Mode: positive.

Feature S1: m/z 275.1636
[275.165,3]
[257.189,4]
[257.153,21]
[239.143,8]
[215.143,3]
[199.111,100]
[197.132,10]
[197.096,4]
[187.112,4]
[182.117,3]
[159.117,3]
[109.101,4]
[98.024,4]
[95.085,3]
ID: The ion is C17H23O3+. RT = 9.5 min.
Assigned peaks: 109.101 C8H13+; 187.112 C13H15O+; 197.096 C14H13O+; 197.132 C15H17+; 199.111 C14H15O+; 239.143 C17H19O+; 257.153 C17H21O2+; 275.165 C17H23O3+ (precursor)

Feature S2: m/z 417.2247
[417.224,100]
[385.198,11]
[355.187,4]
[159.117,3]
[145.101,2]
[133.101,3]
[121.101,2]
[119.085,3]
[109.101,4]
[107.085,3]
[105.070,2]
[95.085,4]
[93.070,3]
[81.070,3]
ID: Ion C22H34NaO6+, likely [M+Na]+ of C22H34O6; structure open. RT = 8.8 min.
Assigned peaks: 81.070 C6H9+; 93.070 C7H9+; 95.085 C7H11+; 105.070 C8H9+; 107.085 C8H11+; 109.101 C8H13+; 119.085 C9H11+; 355.187 C20H28NaO4+; 385.198 C21H30NaO5+; 417.224 C22H34NaO6+ (precursor)

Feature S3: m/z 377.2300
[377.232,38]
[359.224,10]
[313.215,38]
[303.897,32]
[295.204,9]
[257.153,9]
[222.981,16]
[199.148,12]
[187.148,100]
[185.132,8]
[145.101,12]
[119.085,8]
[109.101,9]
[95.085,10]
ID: The ion is C22H33O5+. RT = 8.8 min.
Assigned peaks: 95.085 C7H11+; 109.101 C8H13+; 119.085 C9H11+; 185.132 C14H17+; 187.148 C14H19+; 199.148 C15H19+; 257.153 C17H21O2+; 295.204 C21H27O+; 313.215 C21H29O2+; 377.232 C22H33O5+ (precursor)

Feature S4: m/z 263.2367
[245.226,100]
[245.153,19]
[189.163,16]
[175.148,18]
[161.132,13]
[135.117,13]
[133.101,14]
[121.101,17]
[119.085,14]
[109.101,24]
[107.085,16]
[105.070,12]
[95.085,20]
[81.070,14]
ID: The ion is C18H31O+. RT = 9.4 min.
Assigned peaks: 81.070 C6H9+; 95.085 C7H11+; 105.070 C8H9+; 107.085 C8H11+; 109.101 C8H13+; 119.085 C9H11+; 135.117 C10H15+; 161.132 C12H17+; 175.148 C13H19+; 189.163 C14H21+; 245.226 C18H29+

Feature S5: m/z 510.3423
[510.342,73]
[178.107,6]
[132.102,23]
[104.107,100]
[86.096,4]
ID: The ion is C28H48NO7+. Likely class: Fatty Acyls. RT = 9.6 min.
Assigned peaks: 86.096 C5H12N+; 104.107 C5H14NO+; 132.102 C6H14NO2+; 178.107 C7H16NO4+; 510.342 C28H48NO7+ (precursor)

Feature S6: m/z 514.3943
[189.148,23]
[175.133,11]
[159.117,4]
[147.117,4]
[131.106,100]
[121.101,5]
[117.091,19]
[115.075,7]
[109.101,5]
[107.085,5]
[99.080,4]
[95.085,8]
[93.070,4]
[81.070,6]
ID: Ion C25H56NO9+, likely [M+NH4]+ of C25H52O9; structure open. Likely class: Organooxygen compounds. RT = 9.2 min.
Assigned peaks: 81.070 C6H9+; 93.070 C7H9+; 95.085 C7H11+; 107.085 C8H11+; 109.101 C8H13+; 115.075 C6H11O2+; 117.091 C6H13O2+; 131.106 C7H15O2+; 175.133 C9H19O3+; 189.148 C10H21O3+

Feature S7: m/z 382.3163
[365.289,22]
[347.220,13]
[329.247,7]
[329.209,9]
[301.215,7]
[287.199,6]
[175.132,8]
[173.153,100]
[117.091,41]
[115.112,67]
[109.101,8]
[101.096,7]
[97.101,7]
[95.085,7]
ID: Ion C19H44NO6+, likely [M+NH4]+ of C19H40O6; structure open. Likely class: Organooxygen compounds. RT = 9.6 min.
Assigned peaks: 95.085 C7H11+; 97.101 C7H13+; 101.096 C6H13O+; 109.101 C8H13+; 115.112 C7H15O+; 117.091 C6H13O2+; 173.153 C10H21O2+; 175.132 C9H19O3+; 365.289 C19H41O6+
Ranked candidates for C19H40O6 [M+NH4]+: 47% 5,8,11,14-tetramethyl-4,7,10,13,16-pentaoxaicosan-2-ol, CCCCOCC(C)OCC(C)OCC(C)OCC(C)OCC(C)O; 11% CCCCOC(C)COC(C)COC(C)COC(C)COC(C)CO; 9% CC(C)COC(C)COC(C)COC(C)COC(C)COC(C)CO; 33% none of these

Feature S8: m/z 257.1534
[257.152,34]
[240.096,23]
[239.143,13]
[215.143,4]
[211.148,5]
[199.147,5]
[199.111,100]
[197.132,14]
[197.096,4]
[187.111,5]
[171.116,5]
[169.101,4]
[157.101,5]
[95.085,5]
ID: The ion is C17H21O2+. RT = 9.6 min.
Assigned peaks: 95.085 C7H11+; 157.101 C12H13+; 171.116 C13H15+; 187.111 C13H15O+; 197.096 C14H13O+; 197.132 C15H17+; 199.111 C14H15O+; 199.147 C15H19+; 211.148 C16H19+; 215.143 C15H19O+; 239.143 C17H19O+; 257.152 C17H21O2+ (precursor)

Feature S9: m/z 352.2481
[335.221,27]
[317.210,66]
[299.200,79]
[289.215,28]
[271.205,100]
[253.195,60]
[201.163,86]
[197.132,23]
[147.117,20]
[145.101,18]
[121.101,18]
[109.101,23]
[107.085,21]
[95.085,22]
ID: Level 3: related to the [M+NH4]+ ion of Isolactarorufin, CC1(C)CC2C(C1)C(C)(O)C13CC1(COC3=O)C2O, with +C5H8 (+68.0626 Da). Ion C20H34NO4+, neutral C20H30O4. The formula is firmer than the structure. RT = 9.7 min.
Assigned peaks: 95.085 C7H11+; 107.085 C8H11+; 201.163 C15H21+; 253.195 C19H25+; 271.205 C19H27O+; 289.215 C19H29O2+; 299.200 C20H27O2+; 317.210 C20H29O3+; 335.221 C20H31O4+

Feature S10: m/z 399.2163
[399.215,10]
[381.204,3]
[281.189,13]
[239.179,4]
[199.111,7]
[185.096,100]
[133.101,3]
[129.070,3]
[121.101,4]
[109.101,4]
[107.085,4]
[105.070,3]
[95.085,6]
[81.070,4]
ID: The ion is C24H31O5+. RT = 8.6 min.
Assigned peaks: 95.085 C7H11+; 107.085 C8H11+; 185.096 C13H13O+; 199.111 C14H15O+; 281.189 C20H25O+; 399.215 C24H31O5+ (precursor)

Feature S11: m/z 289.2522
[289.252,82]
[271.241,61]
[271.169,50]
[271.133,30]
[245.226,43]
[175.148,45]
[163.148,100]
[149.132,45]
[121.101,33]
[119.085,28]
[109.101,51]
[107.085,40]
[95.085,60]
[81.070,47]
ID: The ion is C20H33O+. RT = 9.0 min.
Assigned peaks: 81.070 C6H9+; 95.085 C7H11+; 107.085 C8H11+; 109.101 C8H13+; 119.085 C9H11+; 149.132 C11H17+; 163.148 C12H19+; 175.148 C13H19+; 245.226 C18H29+; 271.241 C20H31+; 289.252 C20H33O+ (precursor)

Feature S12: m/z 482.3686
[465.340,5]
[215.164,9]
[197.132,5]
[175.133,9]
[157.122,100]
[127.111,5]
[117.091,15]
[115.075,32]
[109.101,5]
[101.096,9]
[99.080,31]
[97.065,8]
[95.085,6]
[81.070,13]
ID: Ion C24H52NO8+, likely [M+NH4]+ of C24H48O8; structure open. RT = 9.7 min.
Assigned peaks: 81.070 C6H9+; 95.085 C7H11+; 97.065 C6H9O+; 99.080 C6H11O+; 101.096 C6H13O+; 109.101 C8H13+; 115.075 C6H11O2+; 117.091 C6H13O2+; 127.111 C8H15O+; 157.122 C9H17O2+; 175.133 C9H19O3+; 197.132 C15H17+; 215.164 C12H23O3+; 465.340 C24H49O8+

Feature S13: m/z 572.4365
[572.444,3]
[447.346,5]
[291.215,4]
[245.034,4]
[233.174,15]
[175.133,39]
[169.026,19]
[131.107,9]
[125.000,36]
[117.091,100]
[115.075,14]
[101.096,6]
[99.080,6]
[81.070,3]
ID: Ion C28H62NO10+, likely [M+NH4]+ of C28H58O10; structure open. RT = 9.6 min.
Assigned peaks: 99.080 C6H11O+; 101.096 C6H13O+; 115.075 C6H11O2+; 117.091 C6H13O2+; 131.107 C7H15O2+; 175.133 C9H19O3+; 233.174 C12H25O4+; 291.215 C15H31O5+
Ranked candidates for C28H58O10 [M+NH4]+: 41% COCC(C)OCC(C)OCC(C)OCC(C)OCC(C)OCC(C)OCC(C)OCC(C)OCC(C)O; 28% COC(C)COC(C)COC(C)COC(C)COC(C)COC(C)COC(C)COC(C)COC(C)CO; 31% none of these

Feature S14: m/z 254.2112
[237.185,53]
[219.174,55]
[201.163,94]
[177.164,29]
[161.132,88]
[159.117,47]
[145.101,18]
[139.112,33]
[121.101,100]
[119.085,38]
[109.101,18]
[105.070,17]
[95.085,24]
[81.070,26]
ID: The ion is C15H28NO2+. RT = 9.6 min.
Assigned peaks: 81.070 C6H9+; 95.085 C7H11+; 105.070 C8H9+; 109.101 C8H13+; 119.085 C9H11+; 139.112 C9H15O+; 161.132 C12H17+; 177.164 C13H21+; 201.163 C15H21+; 219.174 C15H23O+; 237.185 C15H25O2+

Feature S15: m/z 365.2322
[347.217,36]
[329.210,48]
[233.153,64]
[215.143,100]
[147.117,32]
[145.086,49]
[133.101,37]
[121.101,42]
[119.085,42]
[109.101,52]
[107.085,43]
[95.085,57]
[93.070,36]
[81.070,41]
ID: Ion C21H33O5+, likely [M+H]+ of C21H32O5; structure open. RT = 9.4 min.
Assigned peaks: 81.070 C6H9+; 93.070 C7H9+; 95.085 C7H11+; 107.085 C8H11+; 109.101 C8H13+; 119.085 C9H11+; 215.143 C15H19O+; 233.153 C15H21O2+; 329.210 C21H29O3+

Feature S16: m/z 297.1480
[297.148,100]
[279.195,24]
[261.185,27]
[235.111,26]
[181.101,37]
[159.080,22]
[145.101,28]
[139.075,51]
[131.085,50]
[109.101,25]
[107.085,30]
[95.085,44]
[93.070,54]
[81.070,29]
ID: The ion is C19H21O3+. Possibly formed in the source. RT = 8.9 min.
Assigned peaks: 81.070 C6H9+; 93.070 C7H9+; 95.085 C7H11+; 107.085 C8H11+; 109.101 C8H13+; 131.085 C10H11+; 139.075 C8H11O2+; 159.080 C11H11O+; 181.101 C14H13+; 235.111 C17H15O+; 297.148 C19H21O3+ (precursor)

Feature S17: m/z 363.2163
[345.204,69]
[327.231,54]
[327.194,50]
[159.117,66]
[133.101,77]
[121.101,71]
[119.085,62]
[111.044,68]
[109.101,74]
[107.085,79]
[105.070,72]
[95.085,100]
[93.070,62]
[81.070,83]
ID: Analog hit: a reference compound | CC1CCC2(CO)C(C(=O)O)=CCCC2C1(C)CCC(CO)CCO | [M+H-2H2O]+ | delta +43.9898 | +CO2. That gives C21H31O5+. The formula is firmer than the structure. RT = 8.6 min.
Assigned peaks: 81.070 C6H9+; 93.070 C7H9+; 95.085 C7H11+; 105.070 C8H9+; 107.085 C8H11+; 109.101 C8H13+; 111.044 C6H7O2+; 119.085 C9H11+; 327.194 C21H27O3+; 345.204 C21H29O4+

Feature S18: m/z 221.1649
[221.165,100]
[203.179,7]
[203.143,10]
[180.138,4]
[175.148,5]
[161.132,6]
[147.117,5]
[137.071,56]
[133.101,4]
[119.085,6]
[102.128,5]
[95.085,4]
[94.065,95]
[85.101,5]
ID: Ion C13H21N2O+, likely [M+H]+ of C13H20N2O; structure open. Likely class: Benzene and substituted derivatives. RT = 9.0 min.
Assigned peaks: 85.101 C6H13+; 94.065 C6H8N+; 95.085 C7H11+; 102.128 C6H16N+; 119.085 C9H11+; 137.071 C7H9N2O+; 161.132 C12H17+; 221.165 C13H21N2O+ (precursor)

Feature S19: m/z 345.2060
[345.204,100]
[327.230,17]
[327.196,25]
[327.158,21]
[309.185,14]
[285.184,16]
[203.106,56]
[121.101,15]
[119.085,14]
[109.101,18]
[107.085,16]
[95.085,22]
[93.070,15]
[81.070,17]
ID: The ion is C21H29O4+. Likely class: Prenol lipids. RT = 9.5 min.
Assigned peaks: 81.070 C6H9+; 93.070 C7H9+; 95.085 C7H11+; 107.085 C8H11+; 109.101 C8H13+; 119.085 C9H11+; 203.106 C13H15O2+; 285.184 C19H25O2+; 309.185 C21H25O2+; 327.196 C21H27O3+; 345.204 C21H29O4+ (precursor)

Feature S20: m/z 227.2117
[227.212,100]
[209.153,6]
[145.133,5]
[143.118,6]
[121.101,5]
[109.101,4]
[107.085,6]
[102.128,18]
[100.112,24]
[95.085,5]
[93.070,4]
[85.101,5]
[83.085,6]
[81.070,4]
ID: Ion C13H27N2O+, likely [M+H]+ of C13H26N2O; structure open. RT = 9.1 min.
Assigned peaks: 81.070 C6H9+; 83.085 C6H11+; 85.101 C6H13+; 93.070 C7H9+; 95.085 C7H11+; 100.112 C6H14N+; 102.128 C6H16N+; 107.085 C8H11+; 109.101 C8H13+; 143.118 C7H15N2O+; 145.133 C7H17N2O+; 227.212 C13H27N2O+ (precursor)
